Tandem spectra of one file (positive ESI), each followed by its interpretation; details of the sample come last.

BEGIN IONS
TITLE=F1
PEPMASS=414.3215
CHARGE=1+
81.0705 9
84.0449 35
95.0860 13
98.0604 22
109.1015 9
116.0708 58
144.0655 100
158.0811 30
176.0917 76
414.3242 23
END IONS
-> Likely formula C23H43NO5 ([M+H]+, ion C23H44NO5+). Class: Carboxylic acids and derivatives. Estimated probability 0.97. Observed at 724 s.
Candidates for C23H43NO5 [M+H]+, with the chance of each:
dimethyl 2-(hexadecanoylamino)pentanedioate, CCCCCCCCCCCCCCCC(=O)NC(CCC(=O)OC)C(=O)OC, p=0.30
other, p=0.70
Peaks:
414.3242 = C23H44NO5+ precursor
176.0917 = C7H14NO4+
158.0811 = C7H12NO3+
144.0655 = C6H10NO3+
116.0708 = C5H10NO2+
109.1015 = C8H13+
98.0604 = C5H8NO+
95.0860 = C7H11+
84.0449 = C4H6NO+
81.0705 = C6H9+

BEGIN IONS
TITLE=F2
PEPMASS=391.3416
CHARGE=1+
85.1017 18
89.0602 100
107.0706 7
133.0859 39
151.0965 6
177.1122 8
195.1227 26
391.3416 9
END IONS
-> The ion is C22H47O5+. Class: Organooxygen compounds. Estimated probability 1.00. Observed at 726 s.
Peaks:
391.3416 = C22H47O5+ precursor
195.1227 = C8H19O5+
151.0965 = C6H15O4+
107.0706 = C4H11O3+
85.1017 = C6H13+

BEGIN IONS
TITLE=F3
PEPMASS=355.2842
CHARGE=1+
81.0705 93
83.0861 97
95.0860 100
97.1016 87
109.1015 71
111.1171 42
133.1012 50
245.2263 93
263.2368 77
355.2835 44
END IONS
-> The ion is C21H39O4+. Estimated probability 1.00. Observed at 727 s.
Peaks:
355.2835 = C21H39O4+ precursor
263.2368 = C18H31O+
245.2263 = C18H29+
133.1012 = C10H13+
111.1171 = C8H15+
109.1015 = C8H13+
97.1016 = C7H13+
95.0860 = C7H11+
83.0861 = C6H11+
81.0705 = C6H9+

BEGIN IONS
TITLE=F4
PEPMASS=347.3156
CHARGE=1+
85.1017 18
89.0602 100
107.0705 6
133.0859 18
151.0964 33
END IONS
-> The ion is C20H43O4+. Class: Organooxygen compounds. Estimated probability 1.00. Observed at 727 s.
Peaks:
151.0964 = C6H15O4+
107.0705 = C4H11O3+
85.1017 = C6H13+

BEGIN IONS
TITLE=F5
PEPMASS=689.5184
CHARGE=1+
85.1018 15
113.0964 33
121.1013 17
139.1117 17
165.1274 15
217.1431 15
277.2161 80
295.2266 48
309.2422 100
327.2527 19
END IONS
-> The ion is C38H73O10+. Class: Fatty Acyls. Estimated probability 0.96. Observed at 727 s.
Peaks:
309.2422 = C19H33O3+
295.2266 = C18H31O3+
277.2161 = C18H29O2+
217.1431 = C11H21O4+
165.1274 = C11H17O+
139.1117 = C9H15O+
121.1013 = C9H13+
113.0964 = C7H13O+
85.1018 = C6H13+

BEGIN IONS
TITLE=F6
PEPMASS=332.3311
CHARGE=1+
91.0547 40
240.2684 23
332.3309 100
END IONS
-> [M]+ of C23H42N: Benzyl-dimethyl-tetradecylammonium, CCCCCCCCCCCCCC[N+](C)(C)Cc1ccccc1, or an isomer much like it. Class: Benzene and substituted derivatives. Estimated probability 0.98. Observed at 727 s.
Candidates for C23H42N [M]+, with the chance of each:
Benzyl-dimethyl-tetradecylammonium, CCCCCCCCCCCCCC[N+](C)(C)Cc1ccccc1, p=0.98
other, p=0.02
Peaks:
332.3309 = C23H42N+ precursor
240.2684 = C16H34N+
91.0547 = C7H7+

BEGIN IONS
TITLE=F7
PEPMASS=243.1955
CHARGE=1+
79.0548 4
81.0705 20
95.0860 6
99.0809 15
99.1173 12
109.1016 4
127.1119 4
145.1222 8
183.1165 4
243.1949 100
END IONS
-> The ion is C14H27O3+. Estimated probability 0.99. Observed at 729 s.
Peaks:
243.1949 = C14H27O3+ precursor
145.1222 = C8H17O2+
127.1119 = C8H15O+
109.1016 = C8H13+
99.1173 = C7H15+
99.0809 = C6H11O+
95.0860 = C7H11+
81.0705 = C6H9+
79.0548 = C6H7+

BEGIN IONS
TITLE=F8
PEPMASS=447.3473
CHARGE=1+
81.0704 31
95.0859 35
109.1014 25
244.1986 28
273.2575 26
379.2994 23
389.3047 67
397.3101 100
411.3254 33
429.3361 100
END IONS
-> The ion is C28H47O4+. Estimated probability 1.00. Observed at 730 s.
Peaks:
429.3361 = C28H45O3+
397.3101 = C27H41O2+
379.2994 = C27H39O+
273.2575 = C20H33+
109.1014 = C8H13+
95.0859 = C7H11+
81.0704 = C6H9+

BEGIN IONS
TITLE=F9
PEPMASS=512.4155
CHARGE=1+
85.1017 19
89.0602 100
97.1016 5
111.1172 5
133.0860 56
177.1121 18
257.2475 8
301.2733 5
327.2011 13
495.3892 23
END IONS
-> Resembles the [M+NH4]+ spectrum of Polidocanol (CCCCCCCCCCCCOCCOCCOCCOCCOCCOCCOCCOCCOCCO, m/z 600.4681); the precursor differs by -C4H8O2. Likely C26H54O8, observed as [M+NH4]+. The formula is firmer than the structure. Observed at 732 s.
Peaks:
495.3892 = C26H55O8+
327.2011 = C14H31O8+
257.2475 = C16H33O2+
177.1121 = C8H17O4+
133.0860 = C6H13O3+
111.1172 = C8H15+
97.1016 = C7H13+
89.0602 = C4H9O2+
85.1017 = C6H13+

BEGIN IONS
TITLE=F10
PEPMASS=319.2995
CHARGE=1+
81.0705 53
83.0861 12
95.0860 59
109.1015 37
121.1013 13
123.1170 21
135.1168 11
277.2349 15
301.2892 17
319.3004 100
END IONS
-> The ion is C22H39O+. Class: Fatty Acyls. Estimated probability 1.00. Observed at 733 s.
Peaks:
319.3004 = C22H39O+ precursor
301.2892 = C22H37+
135.1168 = C10H15+
123.1170 = C9H15+
121.1013 = C9H13+
109.1015 = C8H13+
95.0860 = C7H11+
83.0861 = C6H11+
81.0705 = C6H9+

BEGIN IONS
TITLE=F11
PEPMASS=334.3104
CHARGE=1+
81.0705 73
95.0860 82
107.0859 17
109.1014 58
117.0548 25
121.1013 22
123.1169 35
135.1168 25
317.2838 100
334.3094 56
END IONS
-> The ion is C22H40NO+. Estimated probability 1.00. Observed at 734 s.
Peaks:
334.3094 = C22H40NO+ precursor
317.2838 = C22H37O+
135.1168 = C10H15+
123.1169 = C9H15+
121.1013 = C9H13+
109.1014 = C8H13+
107.0859 = C8H11+
95.0860 = C7H11+
81.0705 = C6H9+

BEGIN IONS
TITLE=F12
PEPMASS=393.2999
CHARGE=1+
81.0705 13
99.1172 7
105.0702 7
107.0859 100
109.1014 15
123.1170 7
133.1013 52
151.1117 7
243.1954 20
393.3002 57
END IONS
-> The ion is C24H41O4+. Estimated probability 0.99. Observed at 734 s.
Peaks:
393.3002 = C24H41O4+ precursor
243.1954 = C14H27O3+
151.1117 = C10H15O+
133.1013 = C10H13+
123.1170 = C9H15+
109.1014 = C8H13+
107.0859 = C8H11+
105.0702 = C8H9+
99.1172 = C7H15+
81.0705 = C6H9+

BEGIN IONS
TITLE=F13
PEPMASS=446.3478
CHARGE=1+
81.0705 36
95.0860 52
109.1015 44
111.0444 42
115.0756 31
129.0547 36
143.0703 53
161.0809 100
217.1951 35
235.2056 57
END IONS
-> Likely formula C24H44O6 ([M+NH4]+, ion C24H48NO6+). Estimated probability 0.95. Observed at 735 s.
Peaks:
235.2056 = C16H27O+
217.1951 = C16H25+
161.0809 = C7H13O4+
143.0703 = C7H11O3+
129.0547 = C6H9O3+
115.0756 = C6H11O2+
111.0444 = C6H7O2+
109.1015 = C8H13+
95.0860 = C7H11+
81.0705 = C6H9+

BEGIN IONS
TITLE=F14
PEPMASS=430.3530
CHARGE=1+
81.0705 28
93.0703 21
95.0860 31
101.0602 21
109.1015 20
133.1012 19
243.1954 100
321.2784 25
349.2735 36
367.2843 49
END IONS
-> Ion formula probably C24H48NO5+. Estimated probability 0.57. Observed at 735 s.
Peaks:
367.2843 = C22H39O4+
349.2735 = C22H37O3+
243.1954 = C14H27O3+
133.1012 = C10H13+
109.1015 = C8H13+
101.0602 = C5H9O2+
95.0860 = C7H11+
93.0703 = C7H9+
81.0705 = C6H9+

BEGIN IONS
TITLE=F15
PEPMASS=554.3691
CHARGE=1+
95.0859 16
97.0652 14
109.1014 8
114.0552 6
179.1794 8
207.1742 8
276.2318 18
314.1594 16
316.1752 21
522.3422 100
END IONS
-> Likely formula C30H51NO8 ([M+H]+, ion C30H52NO8+). Class: Peptidomimetics. Estimated probability 0.90. Observed at 737 s.
Peaks:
522.3422 = C29H48NO7+
276.2318 = C18H30NO+
207.1742 = C14H23O+
179.1794 = C13H23+
114.0552 = C5H8NO2+
109.1014 = C8H13+
97.0652 = C6H9O+
95.0859 = C7H11+

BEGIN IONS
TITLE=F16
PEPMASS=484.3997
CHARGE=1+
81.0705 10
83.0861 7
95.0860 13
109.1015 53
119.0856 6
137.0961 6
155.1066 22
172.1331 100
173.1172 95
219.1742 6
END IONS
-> Ion formula probably C28H54NO5+. Estimated probability 0.90. Observed at 737 s.
Peaks:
219.1742 = C15H23O+
173.1172 = C9H17O3+
172.1331 = C9H18NO2+
155.1066 = C9H15O2+
137.0961 = C9H13O+
119.0856 = C9H11+
109.1015 = C8H13+
95.0860 = C7H11+
83.0861 = C6H11+
81.0705 = C6H9+

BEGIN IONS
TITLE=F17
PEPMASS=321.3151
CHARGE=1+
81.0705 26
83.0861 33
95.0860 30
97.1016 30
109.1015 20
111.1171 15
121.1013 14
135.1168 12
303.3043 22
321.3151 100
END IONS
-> The ion is C22H41O+. Class: Fatty Acyls. Estimated probability 1.00. Observed at 739 s.
Peaks:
321.3151 = C22H41O+ precursor
135.1168 = C10H15+
121.1013 = C9H13+
111.1171 = C8H15+
109.1015 = C8H13+
97.1016 = C7H13+
95.0860 = C7H11+
83.0861 = C6H11+
81.0705 = C6H9+

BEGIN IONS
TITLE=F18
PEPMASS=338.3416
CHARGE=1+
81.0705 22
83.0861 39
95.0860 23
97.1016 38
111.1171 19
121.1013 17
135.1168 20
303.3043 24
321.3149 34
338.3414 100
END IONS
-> C22H43NO, seen as [M+H]+: FA 22:1 amide. Compound class: fatty acid amide. Observed at 742 s.
Peaks:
338.3414 = C22H44NO+ precursor
135.1168 = C10H15+
121.1013 = C9H13+
111.1171 = C8H15+
97.1016 = C7H13+
95.0860 = C7H11+
83.0861 = C6H11+
81.0705 = C6H9+

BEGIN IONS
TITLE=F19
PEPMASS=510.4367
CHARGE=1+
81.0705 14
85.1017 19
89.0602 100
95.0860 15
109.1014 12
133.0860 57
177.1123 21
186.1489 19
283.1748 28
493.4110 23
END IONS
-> Likely formula C27H56O7 ([M+NH4]+, ion C27H60NO7+). Class: Organooxygen compounds. Estimated probability 0.96. Observed at 743 s.
Candidates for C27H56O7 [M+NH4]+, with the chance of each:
CCCCCCCCCCCCCCCOCCOCCOCCOCCOCCOCCO, p=0.52
other, p=0.48
Peaks:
493.4110 = C27H57O7+
186.1489 = C10H20NO2+
109.1014 = C8H13+
95.0860 = C7H11+
85.1017 = C6H13+
81.0705 = C6H9+

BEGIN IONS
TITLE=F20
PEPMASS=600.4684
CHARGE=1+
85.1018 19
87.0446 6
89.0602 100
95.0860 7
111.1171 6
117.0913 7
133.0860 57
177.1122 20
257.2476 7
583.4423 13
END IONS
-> C30H62O10, [M+NH4]+: Polidocanol or an isomer (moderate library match). CCCCCCCCCCCCOCCOCCOCCOCCOCCOCCOCCOCCOCCO Chain, branch and double-bond positions are not determined. Compound class: Organooxygen compounds. Observed at 745 s.
Peaks:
583.4423 = C30H63O10+
257.2476 = C16H33O2+
177.1122 = C8H17O4+
133.0860 = C6H13O3+
117.0913 = C6H13O2+
111.1171 = C8H15+
89.0602 = C4H9O2+
87.0446 = C4H7O2+
85.1018 = C6H13+

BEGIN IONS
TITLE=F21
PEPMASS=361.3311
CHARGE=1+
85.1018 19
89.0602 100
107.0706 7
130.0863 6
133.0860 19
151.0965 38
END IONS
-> The ion is C21H45O4+. Class: Organooxygen compounds. Estimated probability 1.00. Observed at 745 s.
Peaks:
151.0965 = C6H15O4+
107.0706 = C4H11O3+
85.1018 = C6H13+

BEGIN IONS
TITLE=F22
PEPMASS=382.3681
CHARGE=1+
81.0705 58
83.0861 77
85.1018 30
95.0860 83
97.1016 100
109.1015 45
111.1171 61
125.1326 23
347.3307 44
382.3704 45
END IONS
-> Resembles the [M+H]+ spectrum of a known compound (NCCCCCCCCCCCCCCCC(=O)C1CCCCC1, m/z 338.3417); the precursor differs by +C2H4O. So [M+H]+ of C24H47NO2. The link is tentative. Observed at 747 s.
Peaks:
382.3704 = C24H48NO2+ precursor
347.3307 = C24H43O+
125.1326 = C9H17+
111.1171 = C8H15+
109.1015 = C8H13+
97.1016 = C7H13+
95.0860 = C7H11+
85.1018 = C6H13+
83.0861 = C6H11+
81.0705 = C6H9+

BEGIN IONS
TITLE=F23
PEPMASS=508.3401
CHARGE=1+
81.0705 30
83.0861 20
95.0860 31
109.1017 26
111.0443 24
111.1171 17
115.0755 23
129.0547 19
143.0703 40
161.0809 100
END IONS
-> The ion is C27H51KNO5+. Another ion of the same compound would help confirm this. Estimated probability 0.96. Observed at 751 s.
Peaks:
161.0809 = C7H13O4+
143.0703 = C7H11O3+
129.0547 = C6H9O3+
115.0755 = C6H11O2+
111.1171 = C8H15+
111.0443 = C6H7O2+
109.1017 = C8H13+
95.0860 = C7H11+
83.0861 = C6H11+
81.0705 = C6H9+

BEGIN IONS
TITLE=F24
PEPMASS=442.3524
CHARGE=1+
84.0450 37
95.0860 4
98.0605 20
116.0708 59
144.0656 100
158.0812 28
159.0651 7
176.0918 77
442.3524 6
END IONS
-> Likely formula C25H47NO5 ([M+H]+, ion C25H48NO5+). Class: Carboxylic acids and derivatives. Estimated probability 1.00. Observed at 755 s.
Candidates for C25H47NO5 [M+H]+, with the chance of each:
dimethyl (2S)-2-(octadecanoylamino)pentanedioate, CCCCCCCCCCCCCCCCCC(=O)NC(CCC(=O)OC)C(=O)OC, p=0.46
other, p=0.54
Peaks:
442.3524 = C25H48NO5+ precursor
176.0918 = C7H14NO4+
159.0651 = C7H11O4+
158.0812 = C7H12NO3+
144.0656 = C6H10NO3+
116.0708 = C5H10NO2+
98.0605 = C5H8NO+
95.0860 = C7H11+
84.0450 = C4H6NO+

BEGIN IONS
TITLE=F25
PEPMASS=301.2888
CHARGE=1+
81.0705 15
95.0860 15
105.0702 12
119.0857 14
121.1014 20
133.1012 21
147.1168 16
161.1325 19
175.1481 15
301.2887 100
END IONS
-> The ion is C22H37+. Estimated probability 0.97. Observed at 756 s.
Peaks:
301.2887 = C22H37+ precursor
175.1481 = C13H19+
161.1325 = C12H17+
147.1168 = C11H15+
133.1012 = C10H13+
121.1014 = C9H13+
119.0857 = C9H11+
105.0702 = C8H9+
95.0860 = C7H11+
81.0705 = C6H9+

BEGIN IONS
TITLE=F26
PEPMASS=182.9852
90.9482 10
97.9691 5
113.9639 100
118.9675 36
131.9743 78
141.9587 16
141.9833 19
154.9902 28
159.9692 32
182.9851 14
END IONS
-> No annotation. Observed at 758 s.

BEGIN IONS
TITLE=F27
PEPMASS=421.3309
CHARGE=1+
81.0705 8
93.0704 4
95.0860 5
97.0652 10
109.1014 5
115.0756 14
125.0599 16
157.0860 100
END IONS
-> The ion is C26H45O4+. Estimated probability 0.95. Observed at 761 s.
Peaks:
157.0860 = C8H13O3+
125.0599 = C7H9O2+
115.0756 = C6H11O2+
109.1014 = C8H13+
97.0652 = C6H9O+
95.0860 = C7H11+
93.0704 = C7H9+
81.0705 = C6H9+

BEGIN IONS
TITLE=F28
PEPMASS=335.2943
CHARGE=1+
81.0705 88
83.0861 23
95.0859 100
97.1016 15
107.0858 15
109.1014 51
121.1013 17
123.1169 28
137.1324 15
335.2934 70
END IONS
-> The ion is C22H39O2+. Estimated probability 1.00. Observed at 765 s.
Peaks:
335.2934 = C22H39O2+ precursor
137.1324 = C10H17+
123.1169 = C9H15+
121.1013 = C9H13+
109.1014 = C8H13+
107.0858 = C8H11+
97.1016 = C7H13+
95.0859 = C7H11+
83.0861 = C6H11+
81.0705 = C6H9+

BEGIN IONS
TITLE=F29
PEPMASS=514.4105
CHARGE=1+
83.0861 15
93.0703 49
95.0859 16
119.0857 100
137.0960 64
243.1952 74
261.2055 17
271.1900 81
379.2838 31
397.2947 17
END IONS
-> Likely formula C29H52O6 ([M+NH4]+, ion C29H56NO6+). Estimated probability 0.97. Observed at 767 s.
Peaks:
397.2947 = C23H41O5+
243.1952 = C14H27O3+
137.0960 = C9H13O+
119.0857 = C9H11+
95.0859 = C7H11+
93.0703 = C7H9+
83.0861 = C6H11+

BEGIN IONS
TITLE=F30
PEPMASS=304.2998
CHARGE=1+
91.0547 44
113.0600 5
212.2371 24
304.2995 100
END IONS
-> [M]+ of C21H38N: Benzododecinium, CCCCCCCCCCCC[N+](C)(C)Cc1ccccc1, or an isomer much like it. Class: Benzene and substituted derivatives. Estimated probability 0.97. Observed at 768 s.
Candidates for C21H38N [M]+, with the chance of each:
Benzododecinium, CCCCCCCCCCCC[N+](C)(C)Cc1ccccc1, p=0.97
other, p=0.03
Peaks:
304.2995 = C21H38N+ precursor
212.2371 = C14H30N+
91.0547 = C7H7+

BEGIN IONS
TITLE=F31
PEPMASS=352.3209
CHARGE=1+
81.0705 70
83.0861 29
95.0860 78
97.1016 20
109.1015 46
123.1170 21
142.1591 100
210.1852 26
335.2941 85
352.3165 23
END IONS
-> The ion is C22H42NO2+. Estimated probability 0.93. Observed at 769 s.
Peaks:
210.1852 = C13H24NO+
142.1591 = C9H20N+
123.1170 = C9H15+
109.1015 = C8H13+
97.1016 = C7H13+
95.0860 = C7H11+
83.0861 = C6H11+
81.0705 = C6H9+

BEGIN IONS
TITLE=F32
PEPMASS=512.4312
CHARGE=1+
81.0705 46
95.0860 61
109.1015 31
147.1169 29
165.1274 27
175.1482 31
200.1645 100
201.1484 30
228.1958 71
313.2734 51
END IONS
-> The ion is C30H58NO5+. Estimated probability 0.91. Observed at 769 s.
Peaks:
228.1958 = C13H26NO2+
201.1484 = C11H21O3+
200.1645 = C11H22NO2+
175.1482 = C13H19+
165.1274 = C11H17O+
147.1169 = C11H15+
109.1015 = C8H13+
95.0860 = C7H11+
81.0705 = C6H9+

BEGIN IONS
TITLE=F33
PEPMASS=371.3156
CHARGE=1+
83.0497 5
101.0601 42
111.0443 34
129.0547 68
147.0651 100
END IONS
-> [M+H]+, C22H42O4, CCCCC(CC)COC(=O)CCCCC(=O)OCC(CC)CCCC, Di(2-ethylhexyl) adipate [level 2]. Class: Fatty Acyls. Observed at 774 s.
Peaks:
147.0651 = C6H11O4+
129.0547 = C6H9O3+
111.0443 = C6H7O2+
101.0601 = C5H9O2+

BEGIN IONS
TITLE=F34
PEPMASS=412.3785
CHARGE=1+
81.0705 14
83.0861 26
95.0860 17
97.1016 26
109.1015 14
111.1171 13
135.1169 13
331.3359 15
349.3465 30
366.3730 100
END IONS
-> Likely formula C25H49NO3 ([M+H]+, ion C25H50NO3+). Class: Fatty Acyls. Estimated probability 0.96. Observed at 775 s.
Candidates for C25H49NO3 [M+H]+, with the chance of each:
25-amino-25-oxopentacosanoic acid, NC(=O)CCCCCCCCCCCCCCCCCCCCCCCC(=O)O, p=0.10
other, p=0.90
Peaks:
366.3730 = C24H48NO+
349.3465 = C24H45O+
331.3359 = C24H43+
135.1169 = C10H15+
111.1171 = C8H15+
109.1015 = C8H13+
97.1016 = C7H13+
95.0860 = C7H11+
83.0861 = C6H11+
81.0705 = C6H9+

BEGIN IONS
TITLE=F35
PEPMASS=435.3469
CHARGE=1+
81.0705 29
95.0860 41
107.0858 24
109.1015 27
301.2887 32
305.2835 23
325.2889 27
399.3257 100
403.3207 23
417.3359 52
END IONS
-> The ion is C27H47O4+. Estimated probability 1.00. Observed at 778 s.
Peaks:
403.3207 = C26H43O3+
399.3257 = C27H43O2+
325.2889 = C24H37+
301.2887 = C22H37+
109.1015 = C8H13+
107.0858 = C8H11+
95.0860 = C7H11+
81.0705 = C6H9+

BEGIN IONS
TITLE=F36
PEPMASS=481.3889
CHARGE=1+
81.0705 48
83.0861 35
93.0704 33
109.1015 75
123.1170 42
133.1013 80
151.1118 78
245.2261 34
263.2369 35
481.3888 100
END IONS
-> The ion is C29H53O5+. Another ion of the same compound would help confirm this. Estimated probability 0.93. Observed at 778 s.
Peaks:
481.3888 = C29H53O5+ precursor
263.2369 = C18H31O+
245.2261 = C18H29+
151.1118 = C10H15O+
133.1013 = C10H13+
123.1170 = C9H15+
109.1015 = C8H13+
93.0704 = C7H9+
83.0861 = C6H11+
81.0705 = C6H9+

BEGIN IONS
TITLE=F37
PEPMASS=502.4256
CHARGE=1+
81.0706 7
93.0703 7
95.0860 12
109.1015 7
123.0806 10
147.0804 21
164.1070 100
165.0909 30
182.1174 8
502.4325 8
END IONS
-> The ion is C32H56NO3+. Estimated probability 0.94. Observed at 778 s.
Peaks:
502.4325 = C32H56NO3+ precursor
182.1174 = C10H16NO2+
165.0909 = C10H13O2+
164.1070 = C10H14NO+
147.0804 = C10H11O+
123.0806 = C8H11O+
109.1015 = C8H13+
95.0860 = C7H11+
93.0703 = C7H9+
81.0706 = C6H9+

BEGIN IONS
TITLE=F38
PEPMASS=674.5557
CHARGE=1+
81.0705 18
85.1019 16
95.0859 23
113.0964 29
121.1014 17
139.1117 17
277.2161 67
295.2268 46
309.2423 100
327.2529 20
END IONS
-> Likely formula C38H72O8 ([M+NH4]+, ion C38H76NO8+). Estimated probability 0.96. Observed at 779 s.
Peaks:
327.2529 = C19H35O4+
309.2423 = C19H33O3+
295.2268 = C18H31O3+
277.2161 = C18H29O2+
139.1117 = C9H15O+
121.1014 = C9H13+
113.0964 = C7H13O+
95.0859 = C7H11+
85.1019 = C6H13+
81.0705 = C6H9+

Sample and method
Source given for the study: Microbiota
MS platform: Q Exactive
Method: Q Exactive
Material: coral reef dissolved organic matter
Project: 190325 TX CU18 MCSMAC MeOH H20 FA
